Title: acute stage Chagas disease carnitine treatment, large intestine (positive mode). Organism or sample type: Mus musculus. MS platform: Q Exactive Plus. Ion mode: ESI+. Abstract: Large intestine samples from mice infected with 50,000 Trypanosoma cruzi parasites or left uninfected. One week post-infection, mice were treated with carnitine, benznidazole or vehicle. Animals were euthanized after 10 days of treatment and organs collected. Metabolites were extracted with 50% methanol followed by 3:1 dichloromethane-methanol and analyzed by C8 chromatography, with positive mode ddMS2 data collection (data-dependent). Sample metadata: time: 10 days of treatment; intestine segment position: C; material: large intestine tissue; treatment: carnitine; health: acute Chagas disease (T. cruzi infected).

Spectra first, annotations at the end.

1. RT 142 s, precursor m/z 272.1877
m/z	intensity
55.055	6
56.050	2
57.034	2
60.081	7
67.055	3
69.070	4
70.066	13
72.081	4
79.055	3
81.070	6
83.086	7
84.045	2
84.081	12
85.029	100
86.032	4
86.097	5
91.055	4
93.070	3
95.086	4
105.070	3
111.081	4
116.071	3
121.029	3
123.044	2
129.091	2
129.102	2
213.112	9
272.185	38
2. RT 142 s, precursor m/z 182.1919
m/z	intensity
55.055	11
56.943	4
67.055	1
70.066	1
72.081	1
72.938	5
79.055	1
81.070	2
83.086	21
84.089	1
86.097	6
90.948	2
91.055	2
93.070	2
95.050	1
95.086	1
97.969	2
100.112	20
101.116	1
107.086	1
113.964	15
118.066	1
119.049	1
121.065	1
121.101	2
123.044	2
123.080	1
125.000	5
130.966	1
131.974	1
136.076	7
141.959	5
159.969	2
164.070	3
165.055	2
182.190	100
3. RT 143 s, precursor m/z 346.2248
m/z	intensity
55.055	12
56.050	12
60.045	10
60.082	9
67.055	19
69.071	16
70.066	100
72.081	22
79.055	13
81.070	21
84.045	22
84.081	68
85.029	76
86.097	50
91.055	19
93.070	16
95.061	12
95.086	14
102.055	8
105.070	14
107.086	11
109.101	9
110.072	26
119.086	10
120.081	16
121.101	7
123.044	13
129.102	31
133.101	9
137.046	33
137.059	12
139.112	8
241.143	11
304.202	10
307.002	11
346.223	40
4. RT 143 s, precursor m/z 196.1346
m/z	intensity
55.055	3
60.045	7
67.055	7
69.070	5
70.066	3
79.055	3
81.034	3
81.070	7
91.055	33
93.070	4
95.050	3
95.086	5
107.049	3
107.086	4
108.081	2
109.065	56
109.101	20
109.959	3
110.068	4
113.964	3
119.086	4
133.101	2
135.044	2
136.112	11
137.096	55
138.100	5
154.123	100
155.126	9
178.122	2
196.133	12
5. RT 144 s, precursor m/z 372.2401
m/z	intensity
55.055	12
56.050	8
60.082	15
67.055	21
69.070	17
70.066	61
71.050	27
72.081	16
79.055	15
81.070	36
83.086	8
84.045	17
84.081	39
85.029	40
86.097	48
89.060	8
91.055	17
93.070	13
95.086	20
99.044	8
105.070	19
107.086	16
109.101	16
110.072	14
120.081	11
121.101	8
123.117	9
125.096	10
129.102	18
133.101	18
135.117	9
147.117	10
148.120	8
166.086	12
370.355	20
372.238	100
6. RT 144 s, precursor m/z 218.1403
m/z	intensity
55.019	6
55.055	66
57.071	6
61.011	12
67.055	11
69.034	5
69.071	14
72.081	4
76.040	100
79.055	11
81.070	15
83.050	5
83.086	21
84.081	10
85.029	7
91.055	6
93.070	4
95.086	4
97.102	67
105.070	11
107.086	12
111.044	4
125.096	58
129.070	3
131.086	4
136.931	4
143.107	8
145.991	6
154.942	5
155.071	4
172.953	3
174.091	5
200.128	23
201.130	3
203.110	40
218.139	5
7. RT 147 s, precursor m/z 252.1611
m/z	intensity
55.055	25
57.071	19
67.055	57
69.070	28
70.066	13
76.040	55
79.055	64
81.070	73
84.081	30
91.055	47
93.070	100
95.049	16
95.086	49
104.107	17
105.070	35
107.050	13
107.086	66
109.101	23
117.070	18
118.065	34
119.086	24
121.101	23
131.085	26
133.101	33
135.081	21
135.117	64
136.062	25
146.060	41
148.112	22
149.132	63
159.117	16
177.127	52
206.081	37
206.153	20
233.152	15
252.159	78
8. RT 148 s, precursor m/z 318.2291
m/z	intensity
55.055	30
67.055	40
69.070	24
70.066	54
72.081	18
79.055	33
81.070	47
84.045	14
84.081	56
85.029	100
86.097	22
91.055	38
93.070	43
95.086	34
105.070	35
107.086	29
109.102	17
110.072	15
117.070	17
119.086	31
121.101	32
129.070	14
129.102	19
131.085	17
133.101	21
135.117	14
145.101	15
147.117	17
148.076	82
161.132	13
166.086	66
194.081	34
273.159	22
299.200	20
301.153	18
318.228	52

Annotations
1 (272.1877): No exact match. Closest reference: CAR 5:0 ([M]+ 246.1700), shifted by +26.0157 (+C2H2). (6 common, 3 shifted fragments) That gives C14H26NO4+. Treat the relationship as a lead only.
Peak formulas, by exact mass: 57.034: C3H5O+ | 60.081: C3H10N+ | 67.055: C5H7+ | 83.086: C6H11+ (C8H15NO4 lost) | 84.081: C5H10N+ (C9H16O4 lost) | 85.029: C4H5O2+ (C10H21NO2 lost) | 86.097: C5H12N+ (C9H14O4 lost) | 111.081: C7H11O+ (C7H15NO3 lost) | 213.112: C11H17O4+ (C3H9N lost) | 272.185: precursor
2 (182.1919): The ion is C12H24N+. (p = 0.99).
Peak formulas, by exact mass: 55.055: C4H7+ (C8H17N lost) | 67.055: C5H7+ (C7H17N lost) | 70.066: C4H8N+ (C8H16 lost) | 72.081: C4H10N+ (C8H14 lost) | 79.055: C6H7+ (C6H17N lost) | 81.070: C6H9+ (C6H15N lost) | 83.086: C6H11+ (C6H13N lost) | 86.097: C5H12N+ (C7H12 lost) | 93.070: C7H9+ (C5H15N lost) | 95.086: C7H11+ (C5H13N lost) | 100.112: C6H14N+ (C6H10 lost) | 182.190: precursor
3 (346.2248): Fragments are those of a acylcarnitine. Mass fits CAR 10:1;O2, C17H31NO6, as [M+H]+. The places of the oxygens and of any double bond are not determined.
Peak formulas, by exact mass: 55.055: C4H7+ | 56.050: C3H6N+ | 60.045: C2H6NO+ | 60.082: C3H10N+ | 67.055: C5H7+ | 69.071: C5H9+ | 70.066: C4H8N+ | 72.081: C4H10N+ | 79.055: C6H7+ | 81.070: C6H9+ | 84.045: C4H6NO+ | 84.081: C5H10N+ | 85.029: C4H5O2+ | 86.097: C5H12N+ | 91.055: C7H7+ | 93.070: C7H9+ | 95.086: C7H11+ | 102.055: C4H8NO2+ | 105.070: C8H9+ | 107.086: C8H11+ | 109.101: C8H13+ | 119.086: C9H11+ | 120.081: C8H10N+ | 121.101: C9H13+ | 123.044: C7H7O2+ | 133.101: C10H13+ | 137.046: C4H9O5+ | 137.059: C8H9O2+ | 139.112: C9H15O+ | 241.143: C13H21O4+ (C4H11NO2 lost) | 346.223: precursor
4 (196.1346): The ion is C11H18NO2+.
Peak formulas, by exact mass: 60.045: C2H6NO+ (C9H12O lost) | 67.055: C5H7+ (C6H11NO2 lost) | 69.070: C5H9+ (C6H9NO2 lost) | 81.070: C6H9+ (C5H9NO2 lost) | 91.055: C7H7+ (C4H11NO2 lost) | 93.070: C7H9+ (C4H9NO2 lost) | 95.086: C7H11+ (C4H7NO2 lost) | 109.065: C7H9O+ (C4H9NO lost) | 109.101: C8H13+ (C3H5NO2 lost) | 119.086: C9H11+ (C2H7NO2 lost) | 136.112: C9H14N+ (C2H4O2 lost) | 137.096: C9H13O+ (C2H5NO lost) | 154.123: C9H16NO+ (C2H2O lost) | 196.133: precursor
5 (372.2401): [M+H]+ of CAR 12:2;O2, C19H33NO6 (rule-based lipid annotation).
Peak formulas, by exact mass: 55.055: C4H7+ | 56.050: C3H6N+ | 60.082: C3H10N+ | 67.055: C5H7+ | 69.070: C5H9+ | 70.066: C4H8N+ | 71.050: C4H7O+ | 72.081: C4H10N+ | 79.055: C6H7+ | 81.070: C6H9+ | 83.086: C6H11+ | 84.045: C4H6NO+ | 84.081: C5H10N+ | 85.029: C4H5O2+ | 86.097: C5H12N+ | 89.060: C4H9O2+ | 91.055: C7H7+ | 93.070: C7H9+ | 95.086: C7H11+ | 99.044: C5H7O2+ | 105.070: C8H9+ | 107.086: C8H11+ | 109.101: C8H13+ | 120.081: C8H10N+ | 121.101: C9H13+ | 123.117: C9H15+ | 125.096: C8H13O+ | 133.101: C10H13+ | 135.117: C10H15+ | 147.117: C11H15+ | 166.086: C9H12NO2+ | 372.238: precursor
6 (218.1403): Level 3: related to the [M+H]+ ion of 3-hydroxynonanoyl glycine, CCCCCCC(O)CC(=O)NCC(=O)O, with -CH2 (-14.0157 Da). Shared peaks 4, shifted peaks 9. So [M+H]+ of C10H19NO4. The link is tentative.
Peak formulas, by exact mass: 55.019: C3H3O+ (C7H17NO3 lost) | 55.055: C4H7+ (C6H13NO4 lost) | 57.071: C4H9+ (C6H11NO4 lost) | 67.055: C5H7+ (C5H13NO4 lost) | 69.034: C4H5O+ (C6H15NO3 lost) | 69.071: C5H9+ (C5H11NO4 lost) | 76.040: C2H6NO2+ (C8H14O2 lost) | 79.055: C6H7+ (C4H13NO4 lost) | 81.070: C6H9+ (C4H11NO4 lost) | 83.050: C5H7O+ (C5H13NO3 lost) | 83.086: C6H11+ (C4H9NO4 lost) | 93.070: C7H9+ (C3H11NO4 lost) | 95.086: C7H11+ (C3H9NO4 lost) | 97.102: C7H13+ (C3H7NO4 lost) | 107.086: C8H11+ (C2H9NO4 lost) | 125.096: C8H13O+ (C2H7NO3 lost) | 200.128: C10H18NO3+ (H2O lost) | 218.139: precursor
7 (252.1611): The ion is C14H22NO3+. (p = 0.99).
Peak formulas, by exact mass: 55.055: C4H7+ (C10H15NO3 lost) | 57.071: C4H9+ (C10H13NO3 lost) | 67.055: C5H7+ (C9H15NO3 lost) | 69.070: C5H9+ (C9H13NO3 lost) | 70.066: C4H8N+ (C10H14O3 lost) | 76.040: C2H6NO2+ (C12H16O lost) | 79.055: C6H7+ (C8H15NO3 lost) | 81.070: C6H9+ (C8H13NO3 lost) | 84.081: C5H10N+ (C9H12O3 lost) | 91.055: C7H7+ (C7H15NO3 lost) | 93.070: C7H9+ (C7H13NO3 lost) | 95.049: C6H7O+ (C8H15NO2 lost) | 95.086: C7H11+ (C7H11NO3 lost) | 104.107: C5H14NO+ (C9H8O2 lost) | 105.070: C8H9+ (C6H13NO3 lost) | 107.050: C7H7O+ (C7H15NO2 lost) | 107.086: C8H11+ (C6H11NO3 lost) | 109.101: C8H13+ (C6H9NO3 lost) | 117.070: C9H9+ (C5H13NO3 lost) | 118.065: C8H8N+ (C6H14O3 lost) | 119.086: C9H11+ (C5H11NO3 lost) | 121.101: C9H13+ (C5H9NO3 lost) | 131.085: C10H11+ (C4H11NO3 lost) | 133.101: C10H13+ (C4H9NO3 lost) | 135.081: C9H11O+ (C5H11NO2 lost) | 135.117: C10H15+ (C4H7NO3 lost) | 148.112: C10H14N+ (C4H8O3 lost) | 149.132: C11H17+ (C3H5NO3 lost) | 159.117: C12H15+ (C2H7NO3 lost) | 177.127: C12H17O+ (C2H5NO2 lost) | 252.159: precursor
8 (318.2291): Level 3: CAR 9:0;O | C16H31NO5 | [M+H]+.
Peak formulas, by exact mass: 55.055: C4H7+ | 67.055: C5H7+ | 69.070: C5H9+ | 70.066: C4H8N+ | 72.081: C4H10N+ | 79.055: C6H7+ | 81.070: C6H9+ | 84.045: C4H6NO+ | 84.081: C5H10N+ | 85.029: C4H5O2+ | 86.097: C5H12N+ | 91.055: C7H7+ | 93.070: C7H9+ | 95.086: C7H11+ | 105.070: C8H9+ | 107.086: C8H11+ | 109.102: C8H13+ | 117.070: C9H9+ | 119.086: C9H11+ (C7H21NO5 lost) | 121.101: C9H13+ (C7H19NO5 lost) | 129.070: C10H9+ (C6H23NO5 lost) | 131.085: C10H11+ (C6H21NO5 lost) | 133.101: C10H13+ (C6H19NO5 lost) | 135.117: C10H15+ (C6H17NO5 lost) | 145.101: C11H13+ (C5H19NO5 lost) | 147.117: C11H15+ (C5H17NO5 lost) | 148.076: C9H10NO+ (C7H22O4 lost) | 161.132: C12H17+ (C4H15NO5 lost) | 166.086: C9H12NO2+ (C7H20O3 lost) | 318.228: precursor
